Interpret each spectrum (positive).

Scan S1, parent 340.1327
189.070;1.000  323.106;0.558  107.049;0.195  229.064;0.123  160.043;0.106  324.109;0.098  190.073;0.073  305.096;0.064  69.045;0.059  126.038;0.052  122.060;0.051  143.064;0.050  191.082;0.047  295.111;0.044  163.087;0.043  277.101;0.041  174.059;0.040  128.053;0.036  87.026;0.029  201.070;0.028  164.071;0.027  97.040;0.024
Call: Ion formula C15H22N3O4S+; adduct and structure open. Class: Carboxylic acids and derivatives. (p = 1.00). It comes off at 51 s.
Peak assignments: m/z 69.045 C3H5N2+ | m/z 107.049 C7H7O+ | m/z 122.060 C7H8NO+ | m/z 126.038 C6H8NS+ | m/z 143.064 C6H11N2S+ (C9H11NO4 lost) | m/z 160.043 C6H10NO2S+ (C9H12N2O2 lost) | m/z 163.087 C9H11N2O+ (C6H11NO3S lost) | m/z 174.059 C7H12NO2S+ (C8H10N2O2 lost) | m/z 189.070 C7H13N2O2S+ (C8H9NO2 lost) | m/z 191.082 C10H11N2O2+ (C5H11NO2S lost) | m/z 229.064 C9H13N2O3S+ (C6H9NO lost) | m/z 277.101 C14H17N2O2S+ (CH5NO2 lost) | m/z 295.111 C14H19N2O3S+ (CH3NO lost) | m/z 305.096 C15H17N2O3S+ (H2O + NH3 lost) | m/z 323.106 C15H19N2O4S+ (NH3 lost)

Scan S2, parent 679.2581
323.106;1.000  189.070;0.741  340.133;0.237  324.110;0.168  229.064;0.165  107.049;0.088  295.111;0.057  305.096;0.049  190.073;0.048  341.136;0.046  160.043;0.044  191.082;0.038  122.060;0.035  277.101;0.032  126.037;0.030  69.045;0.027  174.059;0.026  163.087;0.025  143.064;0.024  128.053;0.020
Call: Ion formula C30H43N6O8S2+; adduct and structure open. (p = 0.90). It comes off at 51 s.
Peak assignments: m/z 107.049 C7H7O+ | m/z 160.043 C6H10NO2S+
Structure candidates for C15H21N3O4S [2M+H]+, most likely first: CC1(C)SC(CNC(=O)C(N)c2ccc(O)cc2)NC1C(=O)O, p=30% | none of these, p=70%

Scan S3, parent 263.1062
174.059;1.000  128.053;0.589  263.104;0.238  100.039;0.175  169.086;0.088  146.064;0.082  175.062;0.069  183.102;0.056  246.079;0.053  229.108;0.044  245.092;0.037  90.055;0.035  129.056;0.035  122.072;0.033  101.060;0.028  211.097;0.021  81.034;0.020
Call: C10H19N2O4S+; most likely C10H18N2O4S as [M+H]+. No structure assigned. Class: Carboxylic acids and derivatives. (p = 0.95). It comes off at 51 s.
Peak assignments: m/z 100.039 C4H6NO2+ (C6H13NO2S lost) | m/z 128.053 C6H10NS+ (C4H9NO4 lost) | m/z 146.064 C6H12NOS+ (C4H7NO3 lost) | m/z 169.086 C9H13O3+ (CH6N2OS lost) | m/z 174.059 C7H12NO2S+ (C3H7NO2 lost) | m/z 183.102 C10H15O3+ (H4N2OS lost) | m/z 246.079 C10H16NO4S+ (NH3 lost) | m/z 263.104 C10H19N2O4S+ precursor

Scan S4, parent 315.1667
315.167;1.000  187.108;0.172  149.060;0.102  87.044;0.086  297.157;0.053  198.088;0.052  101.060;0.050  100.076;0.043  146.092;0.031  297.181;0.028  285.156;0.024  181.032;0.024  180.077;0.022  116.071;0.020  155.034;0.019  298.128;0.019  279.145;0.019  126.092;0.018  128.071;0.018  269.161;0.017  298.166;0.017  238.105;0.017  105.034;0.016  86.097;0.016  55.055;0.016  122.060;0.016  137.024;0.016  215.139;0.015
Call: Ion formula C13H23N4O5+; adduct and structure open. (p = 0.98). It comes off at 53 s.
Peak assignments: m/z 55.055 C4H7+ | m/z 86.097 C5H12N+ | m/z 87.044 C4H7O2+ | m/z 100.076 C5H10NO+ | m/z 101.060 C5H9O2+ | m/z 105.034 C7H5O+ | m/z 116.071 C5H10NO2+ (C8H13N3O3 lost) | m/z 122.060 C7H8NO+ (C6H15N3O4 lost) | m/z 126.092 C7H12NO+ (C6H11N3O4 lost) | m/z 128.071 C6H10NO2+ (C7H13N3O3 lost) | m/z 137.024 C7H5O3+ (C6H18N4O2 lost) | m/z 146.092 C5H12N3O2+ (C8H11NO3 lost) | m/z 149.060 C9H9O2+ (C4H14N4O3 lost) | m/z 155.034 C7H7O4+ (C6H16N4O lost) | m/z 180.077 C8H10N3O2+ (C5H13NO3 lost) | m/z 187.108 C8H15N2O3+ (C5H8N2O2 lost) | m/z 198.088 C8H12N3O3+ (C5H11NO2 lost) | m/z 215.139 C10H19N2O3+ (C3H4N2O2 lost) | m/z 269.161 C12H21N4O3+ (CH2O2 lost) | m/z 279.145 C13H19N4O3+ (2 H2O lost) | m/z 285.156 C12H21N4O4+ (CH2O lost) | m/z 297.157 C13H21N4O4+ (H2O lost) | m/z 315.167 C13H23N4O5+ precursor

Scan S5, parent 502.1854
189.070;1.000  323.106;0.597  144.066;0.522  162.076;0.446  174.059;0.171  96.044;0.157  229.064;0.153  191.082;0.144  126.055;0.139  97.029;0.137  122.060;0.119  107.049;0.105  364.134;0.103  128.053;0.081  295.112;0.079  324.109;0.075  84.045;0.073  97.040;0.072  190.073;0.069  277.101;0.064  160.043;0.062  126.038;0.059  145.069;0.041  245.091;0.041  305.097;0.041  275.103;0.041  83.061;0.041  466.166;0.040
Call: C21H32N3O9S+; most likely C21H31N3O9S as [M+H]+. No structure assigned. Class: Carboxylic acids and derivatives. (p = 0.96). It comes off at 55 s.
Peak assignments: m/z 83.061 C4H7N2+ | m/z 84.045 C4H6NO+ | m/z 96.044 C5H6NO+ | m/z 97.029 C5H5O2+ | m/z 97.040 C4H5N2O+ | m/z 107.049 C7H7O+ | m/z 122.060 C7H8NO+ | m/z 126.038 C6H8NS+ | m/z 126.055 C6H8NO2+ | m/z 128.053 C6H10NS+ | m/z 144.066 C6H10NO3+ | m/z 160.043 C6H10NO2S+ | m/z 162.076 C6H12NO4+ | m/z 174.059 C7H12NO2S+ | m/z 191.082 C10H11N2O2+ | m/z 245.091 C13H13N2O3+ | m/z 275.103 C14H15N2O4+ | m/z 277.101 C14H17N2O2S+ | m/z 295.112 C14H19N2O3S+ | m/z 323.106 C15H19N2O4S+ (C6H13NO5 lost) | m/z 364.134 C17H22N3O4S+ (C4H10O5 lost)

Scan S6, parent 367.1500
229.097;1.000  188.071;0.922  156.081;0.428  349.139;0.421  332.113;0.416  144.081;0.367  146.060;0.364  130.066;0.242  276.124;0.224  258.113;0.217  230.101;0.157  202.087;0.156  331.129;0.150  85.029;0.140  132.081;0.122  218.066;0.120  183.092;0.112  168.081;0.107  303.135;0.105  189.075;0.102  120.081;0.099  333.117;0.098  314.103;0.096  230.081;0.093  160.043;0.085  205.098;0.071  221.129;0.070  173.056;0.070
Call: [M+H]+ of C17H22N2O7. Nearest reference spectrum 1-beta-D-Glucopyranosyl-L-tryptophan, NC(Cc1cn(C2OC(CO)C(O)C(O)C2O)c2ccccc12)C(=O)O; the fit is partial, so an isomer is as likely. Belongs to Nucleoside and nucleotide analogues. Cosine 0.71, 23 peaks. It comes off at 58 s.
Peak assignments: m/z 85.029 C4H5O2+ | m/z 130.066 C9H8N+ | m/z 132.081 C9H10N+ | m/z 144.081 C10H10N+ | m/z 146.060 C9H8NO+ | m/z 156.081 C11H10N+ | m/z 168.081 C12H10N+ (C5H13NO7 lost) | m/z 183.092 C12H11N2+ (C5H12O7 lost) | m/z 188.071 C11H10NO2+ (C6H13NO5 lost) | m/z 202.087 C12H12NO2+ (C5H11NO5 lost) | m/z 218.066 C8H12NO6+ (C9H11NO lost) | m/z 229.097 C13H13N2O2+ (C4H10O5 lost) | m/z 230.081 C13H12NO3+ (C4H11NO4 lost) | m/z 258.113 C15H16NO3+ (C2H7NO4 lost) | m/z 276.124 C15H18NO4+ (C2H5NO3 lost) | m/z 303.135 C16H19N2O4+ (CH2O2 + H2O lost) | m/z 314.103 C17H16NO5+ (2 H2O + NH3 lost) | m/z 332.113 C17H18NO6+ (H2O + NH3 lost)

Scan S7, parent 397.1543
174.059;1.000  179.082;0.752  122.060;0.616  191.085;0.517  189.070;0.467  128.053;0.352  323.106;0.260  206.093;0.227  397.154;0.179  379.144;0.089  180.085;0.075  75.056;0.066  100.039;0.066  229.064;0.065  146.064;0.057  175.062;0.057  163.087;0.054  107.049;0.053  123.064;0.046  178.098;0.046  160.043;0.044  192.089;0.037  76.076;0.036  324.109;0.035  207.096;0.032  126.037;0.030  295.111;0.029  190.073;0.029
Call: C17H25N4O5S+; most likely C17H24N4O5S as [M+H]+. No structure assigned. Class: Carboxylic acids and derivatives. (p = 0.97). It comes off at 60 s.
Peak assignments: m/z 75.056 C2H7N2O+ | m/z 100.039 C4H6NO2+ | m/z 107.049 C7H7O+ | m/z 122.060 C7H8NO+ | m/z 128.053 C6H10NS+ | m/z 146.064 C6H12NOS+ | m/z 160.043 C6H10NO2S+ | m/z 163.087 C9H11N2O+ | m/z 174.059 C7H12NO2S+ | m/z 178.098 C9H12N3O+ | m/z 179.082 C9H11N2O2+ | m/z 206.093 C10H12N3O2+ (C7H13NO3S lost) | m/z 229.064 C9H13N2O3S+ (C8H12N2O2 lost) | m/z 323.106 C15H19N2O4S+ (C2H6N2O lost) | m/z 379.144 C17H23N4O4S+ (H2O lost) | m/z 397.154 C17H25N4O5S+ precursor

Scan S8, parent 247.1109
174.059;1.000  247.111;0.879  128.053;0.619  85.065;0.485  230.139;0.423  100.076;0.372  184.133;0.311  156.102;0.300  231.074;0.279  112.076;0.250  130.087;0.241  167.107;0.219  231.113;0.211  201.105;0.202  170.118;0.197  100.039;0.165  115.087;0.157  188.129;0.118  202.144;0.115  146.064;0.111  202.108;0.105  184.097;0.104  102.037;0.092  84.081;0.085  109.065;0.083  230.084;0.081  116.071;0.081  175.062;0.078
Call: Ion formula probably C10H19N2O3S+. (p = 0.55). It comes off at 65 s.
Peak assignments: m/z 84.081 C5H10N+ (C5H9NO3S lost) | m/z 85.065 C5H9O+ (C5H10N2O2S lost) | m/z 100.039 C4H6NO2+ (C6H13NOS lost) | m/z 100.076 C5H10NO+ (C5H9NO2S lost) | m/z 102.037 C4H8NS+ (C6H11NO3 lost) | m/z 109.065 C7H9O+ (C3H10N2O2S lost) | m/z 112.076 C6H10NO+ (C4H9NO2S lost) | m/z 115.087 C5H11N2O+ (C5H8O2S lost) | m/z 116.071 C5H10NO2+ (C5H9NOS lost) | m/z 128.053 C6H10NS+ (C4H9NO3 lost) | m/z 130.087 C6H12NO2+ (C4H7NOS lost) | m/z 146.064 C6H12NOS+ (C4H7NO2 lost) | m/z 156.102 C8H14NO2+ (C2H5NOS lost) | m/z 167.107 C10H15O2+ (H4N2OS lost) | m/z 170.118 C9H16NO2+ (CH3NOS lost) | m/z 174.059 C7H12NO2S+ (C3H7NO lost) | m/z 184.097 C9H14NO3+ (CH5NS lost) | m/z 184.133 C10H18NO2+ (HNOS lost) | m/z 188.129 C9H18NO3+ (CHNS lost) | m/z 230.084 C10H16NO3S+ (NH3 lost) | m/z 247.111 C10H19N2O3S+ precursor

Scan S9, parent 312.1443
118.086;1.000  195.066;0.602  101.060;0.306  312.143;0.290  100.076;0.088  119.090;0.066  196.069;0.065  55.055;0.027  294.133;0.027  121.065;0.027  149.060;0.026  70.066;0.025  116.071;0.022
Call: Ion formula probably C15H22NO6+. (p = 0.66). It comes off at 66 s.
Peak assignments: m/z 100.076 C5H10NO+ | m/z 101.060 C5H9O2+ | m/z 118.086 C5H12NO2+ (C10H10O4 lost) | m/z 195.066 C10H11O4+ (C5H11NO2 lost) | m/z 312.143 C15H22NO6+ precursor

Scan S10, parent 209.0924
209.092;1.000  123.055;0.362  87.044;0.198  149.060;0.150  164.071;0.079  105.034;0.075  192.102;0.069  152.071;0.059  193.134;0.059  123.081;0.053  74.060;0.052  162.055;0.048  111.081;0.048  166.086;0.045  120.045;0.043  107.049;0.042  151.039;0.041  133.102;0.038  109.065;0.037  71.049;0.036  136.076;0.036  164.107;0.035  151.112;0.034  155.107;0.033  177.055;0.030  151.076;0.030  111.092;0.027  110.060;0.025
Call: Ion formula C10H13N2O3+; adduct and structure open. (p = 0.97). It comes off at 66 s.
Peak assignments: m/z 71.049 C4H7O+ (C6H6N2O2 lost) | m/z 74.060 C3H8NO+ (C7H5NO2 lost) | m/z 87.044 C4H7O2+ (C6H6N2O lost) | m/z 105.034 C7H5O+ (C3H8N2O2 lost) | m/z 107.049 C7H7O+ (C3H6N2O2 lost) | m/z 109.065 C7H9O+ (C3H4N2O2 lost) | m/z 110.060 C6H8NO+ (C4H5NO2 lost) | m/z 111.081 C7H11O+ (C3H2N2O2 lost) | m/z 111.092 C6H11N2+ (C4H2O3 lost) | m/z 120.045 C7H6NO+ (C3H7NO2 lost) | m/z 123.055 C6H7N2O+ (C4H6O2 lost) | m/z 123.081 C8H11O+ (C2H2N2O2 lost) | m/z 136.076 C8H10NO+ (C2H3NO2 lost) | m/z 149.060 C9H9O2+ (CH4N2O lost) | m/z 151.039 C8H7O3+ (C2H6N2 lost) | m/z 151.076 C9H11O2+ (CH2N2O lost) | m/z 152.071 C8H10NO2+ (C2H3NO lost) | m/z 162.055 C9H8NO2+ (CH5NO lost) | m/z 164.071 C9H10NO2+ (CH3NO lost) | m/z 166.086 C9H12NO2+ (HNCO lost) | m/z 209.092 C10H13N2O3+ precursor

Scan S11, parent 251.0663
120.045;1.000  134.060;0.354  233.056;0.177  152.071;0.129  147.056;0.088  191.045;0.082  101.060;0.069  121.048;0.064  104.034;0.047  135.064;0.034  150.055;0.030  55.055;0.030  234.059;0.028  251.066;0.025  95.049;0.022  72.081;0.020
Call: Ion formula C11H11N2O5+; adduct and structure open. (p = 0.97). It comes off at 72 s.
Peak assignments: m/z 104.034 C3H6NO3+ (C8H5NO2 lost) | m/z 120.045 C7H6NO+ (C4H5NO4 lost) | m/z 134.060 C8H8NO+ (C3H3NO4 lost) | m/z 147.056 C8H7N2O+ (C3H4O4 lost) | m/z 152.071 C8H10NO2+ (C3HNO3 lost) | m/z 191.045 C9H7N2O3+ (C2H4O2 lost) | m/z 233.056 C11H9N2O4+ (H2O lost) | m/z 251.066 C11H11N2O5+ precursor

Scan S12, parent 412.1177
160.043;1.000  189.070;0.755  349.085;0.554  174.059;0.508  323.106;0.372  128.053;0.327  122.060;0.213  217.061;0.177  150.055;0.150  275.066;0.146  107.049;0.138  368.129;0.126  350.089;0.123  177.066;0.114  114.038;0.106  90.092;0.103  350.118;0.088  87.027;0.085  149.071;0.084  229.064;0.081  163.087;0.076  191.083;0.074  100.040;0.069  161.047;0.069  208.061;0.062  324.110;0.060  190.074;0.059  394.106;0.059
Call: C17H22N3O7S+; most likely C17H21N3O7S as [M+H]+. No structure assigned. Class: Carboxylic acids and derivatives. (p = 0.99). It comes off at 77 s.
Peak assignments: m/z 87.027 C4H7S+ | m/z 90.092 C4H12NO+ | m/z 100.040 C4H6NO2+ | m/z 107.049 C7H7O+ | m/z 114.038 C5H8NS+ | m/z 122.060 C7H8NO+ | m/z 128.053 C6H10NS+ | m/z 149.071 C8H9N2O+ | m/z 150.055 C8H8NO2+ | m/z 160.043 C6H10NO2S+ | m/z 163.087 C9H11N2O+ | m/z 174.059 C7H12NO2S+ | m/z 177.066 C9H9N2O2+ | m/z 208.061 C10H10NO4+ | m/z 217.061 C11H9N2O3+ (C6H13NO4S lost) | m/z 275.066 C13H11N2O5+ (C4H11NO2S lost) | m/z 323.106 C15H19N2O4S+ (C2H3NO3 lost) | m/z 349.085 C16H17N2O5S+ (CH5NO2 lost) | m/z 350.118 C16H20N3O4S+ (CH2O3 lost) | m/z 368.129 C16H22N3O5S+ (CO2 lost) | m/z 394.106 C17H20N3O6S+ (H2O lost)
Structure candidates for C17H21N3O7S [M+H]+, most likely first: CC1(C)SC(C(NC(=O)C(NC=O)c2ccc(O)cc2)C(=O)O)NC1C(=O)O (in silico), p=15% | none of these, p=85%

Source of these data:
Sample origin: Homo sapiens
Mass spectrometer: Q Exactive
Study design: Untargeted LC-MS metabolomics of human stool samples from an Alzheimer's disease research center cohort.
Sample metadata: material: stool
Project: U19 Stanford ADRC Samples
